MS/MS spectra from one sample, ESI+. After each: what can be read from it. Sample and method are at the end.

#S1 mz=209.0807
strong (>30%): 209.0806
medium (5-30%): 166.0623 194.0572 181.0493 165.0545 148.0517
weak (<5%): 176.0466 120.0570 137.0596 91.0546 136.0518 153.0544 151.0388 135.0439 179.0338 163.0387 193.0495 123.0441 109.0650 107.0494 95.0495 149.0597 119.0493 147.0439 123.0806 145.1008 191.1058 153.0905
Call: Level 3: related to the [M+H]+ ion of 7,8-Dimethoxycoumarin, COc1ccc2ccc(=O)oc2c1OC, with +H2 (+2.0157 Da). 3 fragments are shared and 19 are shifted. Formula C11H12O4, [M+H]+. The scaffold is a hypothesis. RT = 5.6 min

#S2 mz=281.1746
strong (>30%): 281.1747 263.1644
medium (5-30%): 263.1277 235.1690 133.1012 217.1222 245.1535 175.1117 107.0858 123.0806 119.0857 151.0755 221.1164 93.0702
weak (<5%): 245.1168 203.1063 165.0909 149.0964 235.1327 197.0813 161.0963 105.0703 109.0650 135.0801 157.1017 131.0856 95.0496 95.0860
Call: Likely formula C16H24O4 ([M+H]+, ion C16H25O4+). (p = 0.82). RT = 5.6 min

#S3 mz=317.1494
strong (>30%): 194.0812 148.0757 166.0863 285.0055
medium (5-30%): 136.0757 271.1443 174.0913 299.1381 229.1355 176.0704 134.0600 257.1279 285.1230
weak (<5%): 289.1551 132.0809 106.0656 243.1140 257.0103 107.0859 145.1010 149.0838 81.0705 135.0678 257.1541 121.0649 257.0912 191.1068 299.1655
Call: The ion is C17H21N2O4+. (p = 0.99). RT = 5.8 min

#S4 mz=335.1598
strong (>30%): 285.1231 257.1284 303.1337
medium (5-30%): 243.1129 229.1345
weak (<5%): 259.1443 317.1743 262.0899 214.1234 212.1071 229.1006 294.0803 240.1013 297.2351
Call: Likely formula C17H22N2O5 ([M+H]+, ion C17H23N2O5+). (p = 0.92). RT = 5.9 min

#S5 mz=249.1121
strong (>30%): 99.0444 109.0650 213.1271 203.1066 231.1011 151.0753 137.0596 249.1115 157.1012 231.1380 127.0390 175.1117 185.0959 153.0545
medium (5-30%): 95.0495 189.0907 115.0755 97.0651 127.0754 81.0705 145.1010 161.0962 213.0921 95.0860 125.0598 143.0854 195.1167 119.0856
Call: The ion is C14H17O4+. (p = 1.00). RT = 6.0 min

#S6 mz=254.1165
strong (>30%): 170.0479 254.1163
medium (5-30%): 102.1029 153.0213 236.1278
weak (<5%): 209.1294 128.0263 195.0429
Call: [M+H]+ of Proguanil (C11H16ClN5); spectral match. CC(C)N=C(N)N=C(N)Nc1ccc(Cl)cc1 Isomers are not excluded. RT = 6.0 min

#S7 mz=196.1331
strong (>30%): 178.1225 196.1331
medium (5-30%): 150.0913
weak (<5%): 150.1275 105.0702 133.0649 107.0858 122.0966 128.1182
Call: The ion is C11H18NO2+. (p = 1.00). RT = 6.0 min

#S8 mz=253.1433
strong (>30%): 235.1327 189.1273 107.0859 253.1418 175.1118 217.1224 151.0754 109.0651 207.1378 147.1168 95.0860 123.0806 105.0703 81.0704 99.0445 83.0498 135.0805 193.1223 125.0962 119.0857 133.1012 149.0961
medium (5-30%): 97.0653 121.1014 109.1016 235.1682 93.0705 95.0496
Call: Level 3: related to the [M+H-H2O]+ ion of artemisinin, CC1CCC2C(C)C(=O)OC3OC4(C)CCC1C32OO4, with -C (-12.0000 Da). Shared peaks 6, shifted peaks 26. That gives C14H21O4+. The scaffold is a hypothesis. RT = 5.7 min

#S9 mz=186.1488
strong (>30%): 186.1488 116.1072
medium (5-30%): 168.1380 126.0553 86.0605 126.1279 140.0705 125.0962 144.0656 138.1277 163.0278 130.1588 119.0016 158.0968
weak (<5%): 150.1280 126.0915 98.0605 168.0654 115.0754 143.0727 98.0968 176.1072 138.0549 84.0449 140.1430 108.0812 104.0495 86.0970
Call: The ion is C10H20NO2+. (p = 1.00). RT = 5.6 min

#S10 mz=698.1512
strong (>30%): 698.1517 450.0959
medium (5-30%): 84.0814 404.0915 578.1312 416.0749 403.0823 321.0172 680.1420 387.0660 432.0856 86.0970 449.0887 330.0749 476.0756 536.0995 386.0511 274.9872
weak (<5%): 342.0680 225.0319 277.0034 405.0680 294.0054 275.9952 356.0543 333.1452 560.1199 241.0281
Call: Formula only (level 4): C23H26F3N7O15, [M+H]+. RT = 6.0 min

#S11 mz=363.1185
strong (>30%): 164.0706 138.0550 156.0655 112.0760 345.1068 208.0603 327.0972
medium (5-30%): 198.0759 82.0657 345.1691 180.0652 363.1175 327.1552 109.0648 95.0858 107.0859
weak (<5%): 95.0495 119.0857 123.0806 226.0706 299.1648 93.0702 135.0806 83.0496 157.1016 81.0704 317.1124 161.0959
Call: Best ion formula, uncertain: C17H19N2O7+. (p = 0.90). RT = 5.8 min

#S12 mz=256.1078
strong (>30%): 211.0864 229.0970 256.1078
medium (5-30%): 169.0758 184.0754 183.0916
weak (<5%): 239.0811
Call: Likely formula C14H13N3O2 ([M+H]+, ion C14H14N3O2+). (p = 0.96). RT = 5.6 min

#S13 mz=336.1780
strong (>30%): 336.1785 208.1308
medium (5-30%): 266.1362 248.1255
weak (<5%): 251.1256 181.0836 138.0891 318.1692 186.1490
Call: Likely formula C16H27NO5 ([M+Na]+, ion C16H27NNaO5+). (p = 0.93). RT = 5.6 min

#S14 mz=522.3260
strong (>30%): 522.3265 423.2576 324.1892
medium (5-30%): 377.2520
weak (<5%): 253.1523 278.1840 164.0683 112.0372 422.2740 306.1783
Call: Likely formula C24H45N5O6 ([M+Na]+, ion C24H45N5NaO6+). (p = 0.99). RT = 5.8 min

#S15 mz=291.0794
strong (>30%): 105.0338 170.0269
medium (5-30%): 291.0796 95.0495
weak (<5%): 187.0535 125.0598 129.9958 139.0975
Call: Likely formula C14H14N2O3S ([M+H]+, ion C14H15N2O3S+). (p = 0.88). RT = 6.0 min

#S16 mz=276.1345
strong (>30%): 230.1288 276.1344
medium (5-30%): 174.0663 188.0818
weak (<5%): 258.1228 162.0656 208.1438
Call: Likely formula C14H17N3O3 ([M+H]+, ion C14H18N3O3+). Likely class: Carboxylic acids and derivatives. (p = 0.76). RT = 5.8 min

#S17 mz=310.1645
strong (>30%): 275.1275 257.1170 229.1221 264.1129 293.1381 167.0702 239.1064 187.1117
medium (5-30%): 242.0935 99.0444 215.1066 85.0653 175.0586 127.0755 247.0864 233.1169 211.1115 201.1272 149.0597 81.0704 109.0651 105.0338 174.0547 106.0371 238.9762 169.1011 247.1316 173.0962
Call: Likely formula C16H20O5 ([M+NH4]+, ion C16H24NO5+). (p = 0.96). RT = 6.0 min

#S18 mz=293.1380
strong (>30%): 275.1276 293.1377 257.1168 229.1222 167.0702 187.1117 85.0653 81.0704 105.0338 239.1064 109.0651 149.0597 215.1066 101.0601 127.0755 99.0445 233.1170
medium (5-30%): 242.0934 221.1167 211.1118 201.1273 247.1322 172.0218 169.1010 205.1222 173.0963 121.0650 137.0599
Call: The ion is C16H21O5+. (p = 1.00) Co-elutes with S17, which gives this ion as a fragment: possibly formed in the source. RT = 6.0 min

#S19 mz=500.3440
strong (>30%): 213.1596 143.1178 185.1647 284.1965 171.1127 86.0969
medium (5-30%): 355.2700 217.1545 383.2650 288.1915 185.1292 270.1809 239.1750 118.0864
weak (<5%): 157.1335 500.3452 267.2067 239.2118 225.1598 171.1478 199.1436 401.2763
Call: Likely formula C24H45N5O6 ([M+H]+, ion C24H46N5O6+). (p = 0.94). RT = 5.8 min

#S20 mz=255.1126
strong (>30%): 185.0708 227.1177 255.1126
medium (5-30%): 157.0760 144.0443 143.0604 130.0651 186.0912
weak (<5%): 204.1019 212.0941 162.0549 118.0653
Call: The ion is C15H15N2O2+. Likely class: Indoles and derivatives. (p = 0.98). RT = 6.0 min

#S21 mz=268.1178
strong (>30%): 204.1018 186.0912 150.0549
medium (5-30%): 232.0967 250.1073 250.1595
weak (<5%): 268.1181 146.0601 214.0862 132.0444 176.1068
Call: Likely formula C13H17NO5 ([M+H]+, ion C13H18NO5+). (p = 0.99). RT = 5.6 min

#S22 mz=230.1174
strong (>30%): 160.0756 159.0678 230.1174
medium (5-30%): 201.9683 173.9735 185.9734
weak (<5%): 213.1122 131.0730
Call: Likely formula C14H15NO2 ([M+H]+, ion C14H16NO2+). (p = 0.71). RT = 5.9 min

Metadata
Source given for the study: environmental samples
MS platform: Q Exactive
Preparation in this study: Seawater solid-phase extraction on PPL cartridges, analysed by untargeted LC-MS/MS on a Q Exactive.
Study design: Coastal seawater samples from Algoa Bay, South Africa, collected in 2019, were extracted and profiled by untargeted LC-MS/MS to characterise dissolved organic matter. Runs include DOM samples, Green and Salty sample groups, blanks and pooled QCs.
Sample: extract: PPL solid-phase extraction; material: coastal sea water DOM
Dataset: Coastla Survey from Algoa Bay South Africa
